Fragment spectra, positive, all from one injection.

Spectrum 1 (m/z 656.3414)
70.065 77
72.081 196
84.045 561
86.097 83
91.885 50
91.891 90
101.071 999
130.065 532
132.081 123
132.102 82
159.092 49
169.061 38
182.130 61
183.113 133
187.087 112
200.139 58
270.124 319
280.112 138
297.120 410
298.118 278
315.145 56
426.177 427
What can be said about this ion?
C32H46N7O8+; most likely C32H45N7O8 as [M+H]+. No structure assigned. Retention time: 7.9 min.
Chance of each structure for C32H45N7O8 [M+H]+: 17% CC(C)CC(NC(=O)C(NC(=O)C(CCC(N)=O)NC(=O)C(Cc1c[nH]c2ccccc12)NC(=O)C1CCC(=O)N1)C(C)C)C(=O)O (in silico) | 4% CCC(C)C(NC(=O)C(NC(=O)C(CCC(N)=O)NC(=O)C(Cc1c[nH]c2ccccc12)NC(=O)C1CCC(=O)N1)C(C)C)C(=O)O (in silico) | 79% something else
Peak assignments: 70.065 = C4H8N+ | 72.081 = C4H10N+ | 84.045 = C4H6NO+ | 86.097 = C5H12N+ | 101.071 = C4H9N2O+ | 130.065 = C9H8N+ | 132.081 = C9H10N+ | 132.102 = C6H14NO2+ | 159.092 = C10H11N2+ | 182.130 = C9H16N3O+ | 183.113 = C9H15N2O2+ | 187.087 = C11H11N2O+ | 200.139 = C9H18N3O2+ | 270.124 = C15H16N3O2+ | 280.112 = C21H14N+ | 297.120 = C12H17N4O5+ | 298.118 = C16H16N3O3+ | 426.177 = C21H24N5O5+

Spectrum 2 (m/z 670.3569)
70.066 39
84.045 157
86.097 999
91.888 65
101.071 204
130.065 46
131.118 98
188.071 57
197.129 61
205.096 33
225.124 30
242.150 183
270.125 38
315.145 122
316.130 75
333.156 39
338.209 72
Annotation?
Ion formula C33H48N7O8+; adduct and structure open. Retention time: 8.1 min.
Peak assignments: 84.045 = C4H6NO+ | 86.097 = C5H12N+ | 101.071 = C4H9N2O+ | 130.065 = C9H8N+ | 131.118 = C6H15N2O+ | 188.071 = C11H10NO2+ | 197.129 = C10H17N2O2+ | 242.150 = C11H20N3O3+ | 316.130 = C16H18N3O4+

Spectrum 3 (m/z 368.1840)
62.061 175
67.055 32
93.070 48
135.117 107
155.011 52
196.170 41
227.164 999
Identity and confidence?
Lipid: LPE 10:1 (C15H30NO7P, [M+H]+). Retention time: 8.3 min.
Peak assignments: 62.061 = C2H8NO+ | 93.070 = C7H9+ | 135.117 = C10H15+ | 155.011 = C3H8O5P+ | 196.170 = C12H22NO+ | 227.164 = C13H23O3+

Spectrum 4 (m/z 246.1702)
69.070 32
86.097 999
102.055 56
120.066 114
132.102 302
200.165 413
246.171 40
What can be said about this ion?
Ion formula C12H24NO4+; adduct and structure open. Likely class: Carboxylic acids and derivatives. Retention time: 8.4 min.
Peak assignments: 86.097 = C5H12N+ | 102.055 = C4H8NO2+ | 120.066 = C4H10NO3+ | 132.102 = C6H14NO2+ | 200.165 = C11H22NO2+ (CH2O2 lost) | 246.171 = precursor

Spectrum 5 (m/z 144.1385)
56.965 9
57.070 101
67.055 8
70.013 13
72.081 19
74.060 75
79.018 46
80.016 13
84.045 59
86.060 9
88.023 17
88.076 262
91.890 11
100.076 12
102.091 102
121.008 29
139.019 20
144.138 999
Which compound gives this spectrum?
C8H18NO+; most likely C8H17NO as [M+H]+. No structure assigned. Likely class: Fatty Acyls. Retention time: 8.5 min.
Chance of each structure for C8H17NO [M+H]+: 49% Octanamide, CCCCCCCC(N)=O | 51% something else
Peak assignments: 57.070 = C4H9+ (C4H9NO lost) | 72.081 = C4H10N+ (C4H8O lost) | 74.060 = C3H8NO+ (C5H10 lost) | 88.076 = C4H10NO+ (C4H8 lost) | 100.076 = C5H10NO+ (C3H8 lost) | 102.091 = C5H12NO+ (C3H6 lost) | 144.138 = precursor

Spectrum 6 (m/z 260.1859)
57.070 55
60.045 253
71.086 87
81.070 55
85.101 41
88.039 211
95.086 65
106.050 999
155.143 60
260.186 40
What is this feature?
Putatively Ser-C10:0 (C13H25NO4, [M+H]+): CCCCCCCCCC(=O)NC(CO)C(=O)O Regioisomers cannot be ruled out by MS2. Retention time: 8.6 min.
Peak assignments: 57.070 = C4H9+ (*CCCC) | 60.045 = C2H6NO+ | 71.086 = C5H11+ (*CCCCC) | 81.070 = C6H9+ | 85.101 = C6H13+ (*CCCCCC) | 88.039 = C3H6NO2+ | 95.086 = C7H11+ | 106.050 = C3H8NO3+ | 155.143 = C10H19O+ (*C(=O)CCCCCCCCC) | 260.186 = precursor

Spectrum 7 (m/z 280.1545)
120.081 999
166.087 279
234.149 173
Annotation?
Ion formula C15H22NO4+; adduct and structure open. Retention time: 8.8 min.
Peak assignments: 120.081 = C8H10N+ | 166.087 = C9H12NO2+ | 234.149 = C14H20NO2+ (CH2O2 lost)

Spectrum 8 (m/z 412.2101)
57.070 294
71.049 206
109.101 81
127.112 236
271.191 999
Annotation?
Ion formula C17H35NO8P+; adduct and structure open. Likely class: Glycerophospholipids. Retention time: 9.3 min.
Peak assignments: 57.070 = C4H9+ | 71.049 = C4H7O+ | 109.101 = C8H13+ | 127.112 = C8H15O+ | 271.191 = C15H27O4+

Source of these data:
Source given for the study: 818|Bacteroides thetaiotaomicron
Mass spectrometer: Q Exactive
Time: 72 h
Method: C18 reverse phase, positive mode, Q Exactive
Extract: C18 SPE, methanol-water (1:1)
Treatment: Cheese extract
Medium: PSB
Dataset: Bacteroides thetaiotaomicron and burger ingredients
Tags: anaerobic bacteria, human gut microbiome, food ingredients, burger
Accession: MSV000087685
